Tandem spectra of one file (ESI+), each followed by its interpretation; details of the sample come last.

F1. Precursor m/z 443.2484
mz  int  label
69.0520  2
73.0286  100  C3H5O2+
87.0442  2
89.0597  77  C4H9O2+
133.0860  53  C6H13O3+
141.1113  3
177.1121  10  C8H17O4+
371.2263  3
Result: Ion C19H39O11+, likely [M+H]+ of C19H38O11; structure open. Confidence 0.76. RT 560 s.
Ranked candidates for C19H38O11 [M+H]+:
  O=COCCOCCOCCOCCOCCOCCOCCOCCOCCO (in silico) (0.17)
  O=C(O)CCOCCOCCOCCOCCOCCOCCOCCOCCO (0.05)
  none of these (0.78)

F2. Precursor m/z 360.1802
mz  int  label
102.0057  4
105.0333  53  C7H5O+
149.0602  10  C9H9O2+
163.0753  100  C10H11O2+
204.9331  8
208.8834  6
226.8943  8
232.9291  31
250.9397  8
269.9354  5
274.7991  5
298.8228  7
308.8054  34
314.8189  12
326.8185  10
336.8025  10
Result: Ion formula C20H26NO5+; adduct and structure open. Confidence 0.97. RT 508 s.

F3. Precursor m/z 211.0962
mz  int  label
73.0286  2
84.9598  9
85.0285  3
87.0440  17  C4H7O2+
89.0597  4  C4H9O2+
95.0491  3
99.0442  4  C5H7O2+
102.9703  2
105.0334  65  C7H5O+
113.9636  3
133.1011  2
135.0803  2
149.0597  100  C9H9O2+ (C2H6O2 lost)
150.0631  4
175.0966  6
182.9965  4
187.9167  5
193.9299  3
201.0073  4
205.9276  3
Result: Ion C11H15O4+, likely [M+H]+ of C11H14O4; structure open. Class: Benzene and substituted derivatives. Confidence 0.97. RT 510 s.
Ranked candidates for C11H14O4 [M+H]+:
  2-(2-Hydroxyethoxy)ethyl benzoate, O=C(OCCOCCO)c1ccccc1 (0.59)
  none of these (0.41)

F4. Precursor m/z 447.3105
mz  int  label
67.0545  4  C5H7+
69.0702  5  C5H9+
81.0700  9  C6H9+
83.0856  4
95.0855  99  C7H11+
97.1011  3
105.0698  3
107.0855  5  C8H11+
109.1012  10  C8H13+
111.1167  3
123.1168  10  C9H15+
127.0755  8  C7H11O2+
131.0854  5  C10H11+
133.1012  3
137.1321  4  C10H17+
145.1011  7  C11H13+
147.1166  3
151.1482  4
159.1167  4
173.0958  3
191.1063  9  C12H15O2+
205.1219  3
207.2110  11  C15H27+
257.2267  8  C19H29+
285.2207  3
303.2310  100  C20H31O2+
304.2338  11
321.2415  8  C20H33O3+
Result: Ion formula C27H43O5+; adduct and structure open. Confidence 0.96. RT 317 s.
Ranked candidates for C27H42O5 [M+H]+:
  CC(C)CCCC(C)C1CCC2C(=CC(=O)OC3(C)CCC(O)CC3=O)C(=O)CCC21C (0.19)
  none of these (0.81)

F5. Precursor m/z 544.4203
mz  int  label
57.0703  40  C4H9+
59.0608  5
71.0858  27  C5H11+
81.0700  11  C6H9+
85.1012  17  C6H13+
87.0442  4  C4H7O2+
89.0597  100
93.0701  10  C7H9+
95.0489  4  C6H7O+
95.0857  5  C7H11+
109.1013  6  C8H13+
121.0647  53  C8H9O+
121.1009  5  C9H13+
133.0860  61
135.0801  4  C9H11O+
147.0805  11  C10H11O+
149.0962  4  C10H13O+
163.1114  6  C11H15O+
165.0908  45  C10H13O2+
167.1072  5  C10H15O2+
177.1121  13
191.1064  6  C12H15O2+
193.1214  4
209.1166  24  C12H17O3+
289.2499  10
333.2794  15
359.2063  43  C18H31O7+
527.3950  6  C30H55O7+ (NH3 lost)
Result: Ion formula C30H58NO7+; adduct and structure open. Confidence 1.00. RT 323 s.

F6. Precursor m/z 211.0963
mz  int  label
80.9480  5
84.9597  15
85.0285  4
87.0441  18  C4H7O2+
89.0599  5  C4H9O2+
95.0491  5  C6H7O+
99.0439  4  C5H7O2+
102.9702  4
105.0334  61  C7H5O+
133.1010  3
145.0495  4
149.0596  100  C9H9O2+ (C2H6O2 lost)
150.0633  4
175.0968  8
182.9964  6
194.0810  3
201.0068  5
Result: Ion C11H15O4+, likely [M+H]+ of C11H14O4; structure open. Confidence 0.98. RT 563 s.
Ranked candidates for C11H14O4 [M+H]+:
  2-(2-Hydroxyethoxy)ethyl benzoate, O=C(OCCOCCO)c1ccccc1 (0.60)
  none of these (0.40)

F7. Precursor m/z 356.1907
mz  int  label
73.0286  100  C3H5O2+
87.0440  6  C4H7O2+
89.0597  80  C4H9O2+
133.0858  39  C6H13O3+
177.1118  6  C8H17O4+
239.1490  5  C10H23O6+
283.1753  32  C12H27O7+ (C2H3NO2 lost)
Result: Ion C14H30NO9+, likely [M+NH4]+ of C14H26O9; structure open. Confidence 0.73. RT 359 s.
Ranked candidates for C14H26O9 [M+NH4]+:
  O=C(O)CCOCCOCCOCCOCCOCCC(=O)O (0.34)
  O=COCCOCCOCCOCCOCCOCCOC=O (in silico) (0.06)
  none of these (0.60)

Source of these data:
Source given for the study: environmental samples
Mass spectrometer: Q Exactive
Study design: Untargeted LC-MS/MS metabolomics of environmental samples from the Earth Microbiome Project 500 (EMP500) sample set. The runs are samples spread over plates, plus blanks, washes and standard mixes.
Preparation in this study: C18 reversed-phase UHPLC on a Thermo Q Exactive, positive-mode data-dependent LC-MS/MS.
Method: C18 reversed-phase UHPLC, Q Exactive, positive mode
Project: EMP 500 Metabolomics
Keywords: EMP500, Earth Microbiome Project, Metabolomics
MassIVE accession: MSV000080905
